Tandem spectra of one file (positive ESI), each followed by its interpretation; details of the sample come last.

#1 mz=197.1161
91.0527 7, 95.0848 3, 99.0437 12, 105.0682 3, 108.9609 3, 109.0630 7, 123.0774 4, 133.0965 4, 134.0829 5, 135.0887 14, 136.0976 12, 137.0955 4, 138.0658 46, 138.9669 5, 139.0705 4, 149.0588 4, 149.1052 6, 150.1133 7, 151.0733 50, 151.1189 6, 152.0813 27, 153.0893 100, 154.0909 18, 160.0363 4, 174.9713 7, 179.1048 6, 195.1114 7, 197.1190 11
C11H17O3+; most likely C11H16O3 as [M+H]+. No structure assigned. Observed at 171 s.
Annotated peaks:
179.1048 C11H15O2+ loss of H2O
153.0893 C9H13O2+ loss of C2H4O
152.0813 C9H12O2+•
151.0733 C9H11O2+ loss of C2H6O
138.0658 C8H10O2+•
109.0630 C7H9O+ loss of C4H8O2
99.0437 C5H7O2+ loss of C6H10O
91.0527 C7H7+

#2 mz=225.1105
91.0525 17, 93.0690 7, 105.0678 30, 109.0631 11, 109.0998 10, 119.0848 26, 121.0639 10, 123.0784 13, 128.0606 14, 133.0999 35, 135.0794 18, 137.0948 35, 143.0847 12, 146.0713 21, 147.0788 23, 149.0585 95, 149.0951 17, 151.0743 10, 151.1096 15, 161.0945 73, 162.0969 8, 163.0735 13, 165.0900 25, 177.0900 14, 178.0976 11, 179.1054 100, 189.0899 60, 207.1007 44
C12H17O4+; most likely C12H16O4 as [M+H]+. No structure assigned. Observed at 176 s.
Annotated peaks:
207.1007 C12H15O3+ loss of H2O
189.0899 C12H13O2+ loss of 2 H2O
179.1054 C11H15O2+ loss of CH2O2
178.0976 C11H14O2+•
177.0900 C11H13O2+ loss of CH4O2
165.0900 C10H13O2+ loss of C2H4O2
163.0735 C10H11O2+ loss of C2H6O2
161.0945 C11H13O+ loss of CH2O2 + H2O
151.1096 C10H15O+ loss of C2H2O3
151.0743 C9H11O2+ loss of C3H6O2
149.0951 C10H13O+ loss of C2H4O3
149.0585 C9H9O2+ loss of C3H8O2
147.0788 C10H11O+ loss of C2H6O3
146.0713 C10H10O+•
143.0847 C11H11+ loss of CH6O4
137.0948 C9H13O+ loss of C3H4O3
135.0794 C9H11O+ loss of C3H6O3
133.0999 C10H13+ loss of C2H4O4
128.0606 C10H8+•
123.0784 C8H11O+
121.0639 C8H9O+
119.0848 C9H11+
109.0998 C8H13+
109.0631 C7H9O+
93.0690 C7H9+
91.0525 C7H7+

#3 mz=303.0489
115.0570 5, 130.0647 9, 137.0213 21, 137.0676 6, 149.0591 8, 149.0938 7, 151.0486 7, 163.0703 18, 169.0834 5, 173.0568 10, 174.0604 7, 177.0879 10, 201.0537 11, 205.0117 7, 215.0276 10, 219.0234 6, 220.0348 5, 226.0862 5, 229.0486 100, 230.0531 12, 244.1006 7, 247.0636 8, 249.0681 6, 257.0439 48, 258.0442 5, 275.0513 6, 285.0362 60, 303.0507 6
Ion formula C15H11O7+; adduct and structure open. Observed at 182 s.
Annotated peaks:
303.0507 C15H11O7+ (precursor)
285.0362 C15H9O6+ loss of H2O
275.0513 C14H11O6+ loss of CO
257.0439 C14H9O5+ loss of CH2O2
229.0486 C13H9O4+ loss of C2H2O3
201.0537 C12H9O3+
137.0213 C7H5O3+

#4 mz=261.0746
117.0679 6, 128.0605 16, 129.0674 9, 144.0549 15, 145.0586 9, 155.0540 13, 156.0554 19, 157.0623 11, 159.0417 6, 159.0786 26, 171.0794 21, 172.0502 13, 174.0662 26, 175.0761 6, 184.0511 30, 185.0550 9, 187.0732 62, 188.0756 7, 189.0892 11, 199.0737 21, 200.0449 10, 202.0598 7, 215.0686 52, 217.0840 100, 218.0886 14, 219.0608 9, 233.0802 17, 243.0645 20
C14H13O5+; most likely C14H12O5 as [M+H]+. No structure assigned. Observed at 185 s.
Annotated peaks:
243.0645 C14H11O4+ loss of H2O
233.0802 C13H13O4+ loss of CO
217.0840 C13H13O3+ loss of CO2
215.0686 C13H11O3+ loss of CH2O2
199.0737 C13H11O2+ loss of CH2O3
189.0892 C12H13O2+ loss of C2O3
187.0732 C12H11O2+ loss of C2H2O3
184.0511 C12H8O2+•
174.0662 C11H10O2+•
172.0502 C11H8O2+•
171.0794 C12H11O+ loss of C2H2O4
159.0786 C11H11O+
159.0417 C10H7O2+
156.0554 C11H8O+•
144.0549 C10H8O+•
128.0605 C10H8+•
117.0679 C9H9+

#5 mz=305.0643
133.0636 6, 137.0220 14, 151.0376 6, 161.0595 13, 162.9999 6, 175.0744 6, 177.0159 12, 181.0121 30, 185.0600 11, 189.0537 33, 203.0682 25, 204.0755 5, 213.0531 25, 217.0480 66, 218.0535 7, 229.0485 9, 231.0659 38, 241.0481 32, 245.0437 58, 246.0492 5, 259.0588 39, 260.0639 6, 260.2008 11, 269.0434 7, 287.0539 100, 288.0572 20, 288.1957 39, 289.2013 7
C15H13O7+; most likely C15H12O7 as [M+H]+. No structure assigned. Observed at 191 s.
Annotated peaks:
287.0539 C15H11O6+ loss of H2O
269.0434 C15H9O5+ loss of 2 H2O
259.0588 C14H11O5+ loss of CH2O2
245.0437 C13H9O5+ loss of C2H4O2
241.0481 C14H9O4+ loss of CH2O2 + H2O
229.0485 C13H9O4+ loss of C2H4O3
217.0480 C12H9O4+ loss of C3H4O3
213.0531 C13H9O3+ loss of C2H4O4
203.0682 C12H11O3+
189.0537 C11H9O3+
181.0121 C8H5O5+
177.0159 C9H5O4+
175.0744 C11H11O2+
161.0595 C10H9O2+
151.0376 C8H7O3+
137.0220 C7H5O3+
133.0636 C9H9O+

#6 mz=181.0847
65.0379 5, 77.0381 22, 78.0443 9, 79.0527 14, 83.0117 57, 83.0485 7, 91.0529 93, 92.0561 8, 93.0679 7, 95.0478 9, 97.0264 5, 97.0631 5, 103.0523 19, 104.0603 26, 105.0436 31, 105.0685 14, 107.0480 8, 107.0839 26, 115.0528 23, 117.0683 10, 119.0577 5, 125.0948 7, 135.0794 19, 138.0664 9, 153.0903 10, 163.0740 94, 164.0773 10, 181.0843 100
C10H13O3+; most likely C10H12O3 as [M+H]+. No structure assigned. Observed at 198 s.
Annotated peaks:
181.0843 C10H13O3+ (precursor)
163.0740 C10H11O2+ loss of H2O
153.0903 C9H13O2+ loss of CO
135.0794 C9H11O+ loss of CH2O2
125.0948 C8H13O+ loss of C2O2
117.0683 C9H9+ loss of CH2O2 + H2O
115.0528 C9H7+ loss of CH6O3
107.0839 C8H11+ loss of C2H2O3
105.0685 C8H9+ loss of C2H4O3
104.0603 C8H8+•
97.0631 C6H9O+ loss of C4H4O2
95.0478 C6H7O+ loss of C4H6O2
91.0529 C7H7+ loss of C3H6O3
83.0485 C5H7O+ loss of C5H6O2
83.0117 C4H3O2+ loss of C6H10O
79.0527 C6H7+
77.0381 C6H5+
65.0379 C5H5+
Chance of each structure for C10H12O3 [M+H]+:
0.21 desmethylnectriapyrone, CC=C(C)c1cc(O)c(C)c(=O)o1
0.05 6-ethyl-2,4-dihydroxy-3-methylbenzaldehyde, CCc1cc(O)c(C)c(O)c1C=O
0.74 none of these

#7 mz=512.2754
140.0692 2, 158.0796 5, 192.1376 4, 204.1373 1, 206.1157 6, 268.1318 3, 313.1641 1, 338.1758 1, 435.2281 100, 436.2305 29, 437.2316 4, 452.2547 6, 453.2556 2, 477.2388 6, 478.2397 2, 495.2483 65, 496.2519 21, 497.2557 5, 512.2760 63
Ion C23H43N3NaO6S+; neutral C23H43N3O6S, RDBE 4; structure open. Observed at 206 s.
Annotated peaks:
512.2760 C23H43N3NaO6S+ (precursor)
495.2483 C23H40N2NaO6S+ loss of NH3
206.1157 C12H16NO2+
158.0796 C7H12NO3+

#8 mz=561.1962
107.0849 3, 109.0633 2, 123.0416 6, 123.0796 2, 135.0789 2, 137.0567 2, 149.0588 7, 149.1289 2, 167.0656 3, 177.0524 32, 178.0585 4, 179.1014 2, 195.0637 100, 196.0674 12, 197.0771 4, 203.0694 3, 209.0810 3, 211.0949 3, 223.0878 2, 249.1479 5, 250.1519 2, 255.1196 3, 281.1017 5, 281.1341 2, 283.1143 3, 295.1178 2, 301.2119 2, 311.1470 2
Ion formula C28H33O12+; adduct and structure open. Observed at 228 s.
Annotated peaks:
249.1479 C15H21O3+
195.0637 C10H11O4+
177.0524 C10H9O3+
149.0588 C9H9O2+

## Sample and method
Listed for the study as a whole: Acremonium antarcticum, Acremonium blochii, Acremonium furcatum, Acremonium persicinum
Acquired on: impact HD
Preparation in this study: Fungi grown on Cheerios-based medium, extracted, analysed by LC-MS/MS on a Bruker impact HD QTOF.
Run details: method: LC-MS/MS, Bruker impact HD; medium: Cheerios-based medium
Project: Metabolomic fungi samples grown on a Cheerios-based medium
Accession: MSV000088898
